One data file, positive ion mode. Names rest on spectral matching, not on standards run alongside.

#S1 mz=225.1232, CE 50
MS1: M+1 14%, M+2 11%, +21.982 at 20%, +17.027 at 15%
84.0442;100(C4H6NO+ loss of C7H11NO2) 58.0649;88(C3H8N+ loss of C8H9NO3) 86.0964;63(C5H12N+ loss of C6H5NO3) 225.1252;37(precursor) 168.0693;32 86.0602;29(C4H8NO+ loss of C7H9NO2) 70.0650;27(C4H8N+ loss of C7H9NO3) 98.0600;24(C5H8NO+ loss of C6H9NO2) 111.0556;22(C5H7N2O+ loss of C6H10O2) 83.0605;21(C4H7N2+ loss of C7H10O3) 195.8179;16 100.0965;16 73.9261;14 180.8055;14
Annotation: Ion formula C11H17N2O3+; adduct and structure open. Retention time: 16.6 min.

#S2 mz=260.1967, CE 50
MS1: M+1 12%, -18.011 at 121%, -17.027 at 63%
84.0807;100(C5H10N+ loss of C7H16N2O3) 86.0965;20(C5H12N+ loss of C7H14N2O3) 147.1131;17(C6H15N2O2+ loss of C6H11NO) 130.0866;16(C6H12NO2+ loss of C6H14N2O) 195.1135;7 69.0702;6 129.1033;6 103.1007;6 76.0824;5
Annotation: C12H25N3O3, [M+H]+: H-Lys-Leu-OH or an isomer (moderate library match). C(=O)(NC(CC(C)C)C(=O)O)C(N)CCCCN The isomer isoleucyl-lysine (CCC(C)C(N)C(=O)NC(CCCCN)C(=O)O) fits about as well. Class: Organic acids and derivatives > Carboxylic acids and derivatives. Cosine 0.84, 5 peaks. Retention time: 16.6 min.

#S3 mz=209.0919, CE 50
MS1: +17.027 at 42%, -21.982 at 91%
70.0651;100(C4H8N+ loss of C6H5NO3) 84.0443;73(C4H6NO+ loss of C6H7NO2) 181.0970;44(C9H13N2O2+ loss of CO) 125.0707;13(C6H9N2O+ loss of C4H4O2) 79.9538;12 84.0387;11
Annotation: Ion formula C10H13N2O3+; adduct and structure open. Retention time: 16.6 min.
Chance of each structure: 1,7-diazatricyclo[7.3.0.03,7]dodecane-2,6,8-trione, O=C1C2CCC(=O)N2C(=O)C2CCCN12 as [M+H]+, p=21%; Cyclo(Pro-Glu), O=C(O)CCC1NC(=O)C2CCCN2C1=O as [M+H-H2O]+, p=10%; PyroGlu-Pro, O=C1CCC(C(=O)N2CCCC2C(=O)O)N1 as [M+H-H2O]+, p=6%; something else, p=63%

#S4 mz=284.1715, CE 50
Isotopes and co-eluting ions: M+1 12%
110.0711;100(C5H8N3+ loss of C7H14N2O3) 111.0753;42 84.0809;17(C5H10N+) 83.0606;12(C4H7N2+) 70.0652;11(C4H8N+) 280.9312;9
Annotation: Likely formula C12H21N5O3 ([M+H]+, ion C12H22N5O3+). Likely class: Carboxylic acids and derivatives. Retention time: 16.6 min.
Chance of each structure for C12H21N5O3 [M+H]+: Histidinyl-Lysine, NCCCCC(NC(=O)C(N)Cc1c[nH]cn1)C(=O)O, p=30%; NC(CCCCNC(=O)C(N)Cc1cnc[nH]1)C(=O)O (in silico), p=3%; something else, p=67%

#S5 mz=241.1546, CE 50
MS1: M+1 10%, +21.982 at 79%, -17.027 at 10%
72.0808;100(C4H10N+ loss of C8H11NO3) 82.0652;80(C5H8N+ loss of C7H13NO3) 86.0967;71(C5H12N+ loss of C7H9NO3) 70.0652;60(C4H8N+ loss of C8H13NO3) 241.1551;42(precursor) 195.1497;34(C11H19N2O+ loss of CH2O2) 69.0700;23(C5H9+ loss of C7H12N2O3) 55.0542;21(C4H7+ loss of C8H14N2O3)
Annotation: Ion formula C12H21N2O3+; adduct and structure open. Retention time: 16.6 min.

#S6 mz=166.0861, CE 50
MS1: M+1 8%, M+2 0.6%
120.0807;100(C8H10N+ loss of CH2O2) 103.0542;15(C8H7+ loss of CH5NO2)
Annotation: Phenylalanine, C9H11NO2, [M+H]+, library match (level 2). SMILES NC(Cc1ccccc1)C(=O)O. Retention time: 16.6 min.

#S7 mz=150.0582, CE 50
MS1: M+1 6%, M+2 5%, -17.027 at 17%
56.0494;100(C3H6N+ loss of C2H6O2S) 61.0106;72(C2H5S+ loss of C3H7NO2) 104.0528;39(C4H10NS+ loss of CH2O2) 133.0317;25(C5H9O2S+ loss of NH3) 102.0550;13(C4H8NO2+ loss of CH4S) 87.0262;11(C4H7S+ loss of CH5NO2) 74.0235;7(C2H4NO2+ loss of C3H8S) 84.0443;5(C4H6NO+ loss of CH6OS)
Annotation: C5H11NO2S, seen as [M+H]+. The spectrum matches Methionine, CSCCC(N)C(=O)O (MSI level 2). Retention time: 16.6 min.

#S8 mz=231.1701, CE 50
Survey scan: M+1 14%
72.0807;100(C4H10N+ loss of C7H13NO3) 86.0964;88(C5H12N+ loss of C6H11NO3) 55.0542;16(C4H7+ loss of C7H16N2O3) 69.0698;8
Annotation: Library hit: ValylIsoleucine; C11H22N2O3; [M+H]+; CCC(C)C(NC(=O)C(N)C(C)C)C(=O)O. No standard was run, so an isomer is possible. Belongs to Organic acids and derivatives > Carboxylic acids and derivatives. Retention time: 16.6 min.

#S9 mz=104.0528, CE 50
56.0494;100(C3H6N+ loss of CH4S) 61.0106;61(C2H5S+ loss of C2H5N) 58.0651;18(C3H8N+ loss of CH2S) 87.0442;12 57.0334;7 74.0599;5 86.0600;4
Annotation: Ion formula C4H10NS+; adduct and structure open. Possibly formed in the source. Retention time: 16.6 min.

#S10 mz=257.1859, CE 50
98.0965;100(C6H12N+ loss of C7H13NO3) 98.0600;55(C5H8NO+ loss of C8H17NO2) 70.0652;20(C4H8N+ loss of C9H17NO3) 126.0551;14(C6H8NO2+ loss of C7H17NO) 84.0807;11(C5H10N+ loss of C8H15NO3) 139.0863;9(C7H11N2O+ loss of C6H14O2) 211.1432;6(C11H19N2O2+ loss of C2H6O) 223.1455;5 112.1126;4(C7H14N+ loss of C6H11NO3)
Annotation: Ion formula C13H25N2O3+; adduct and structure open. Likely class: Carboxylic acids and derivatives. Retention time: 16.6 min.

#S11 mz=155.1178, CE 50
86.0966;100(C5H12N+ loss of C3H3NO) 84.0808;89(C5H10N+ loss of C3H5NO) 86.0089;72 114.0033;41 155.1173;39(precursor) 122.9672;24 110.0719;23 56.0503;21(C3H6N+ loss of C5H9NO)
Annotation: Ion formula C8H15N2O+; adduct and structure open. Retention time: 16.6 min.

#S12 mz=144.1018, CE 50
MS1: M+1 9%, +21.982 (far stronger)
98.0964;100(C6H12N+ loss of CH2O2) 98.0599;34(C5H8NO+ loss of C2H6O) 144.1012;26(precursor) 70.0651;25(C4H8N+ loss of C3H6O2) 55.0542;6(C4H7+ loss of C3H7NO2) 56.0499;5(C3H6N+ loss of C4H8O2) 123.1492;5
Annotation: Ion formula C7H14NO2+; adduct and structure open. Retention time: 16.7 min.

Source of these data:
Source: Escherichia coli
Acquired on: Thermo Orbitrap Exploris 240
Sample: time: 0 h; strain: clinical isolate; dose: 4x MIC; material: culture supernatant
Study: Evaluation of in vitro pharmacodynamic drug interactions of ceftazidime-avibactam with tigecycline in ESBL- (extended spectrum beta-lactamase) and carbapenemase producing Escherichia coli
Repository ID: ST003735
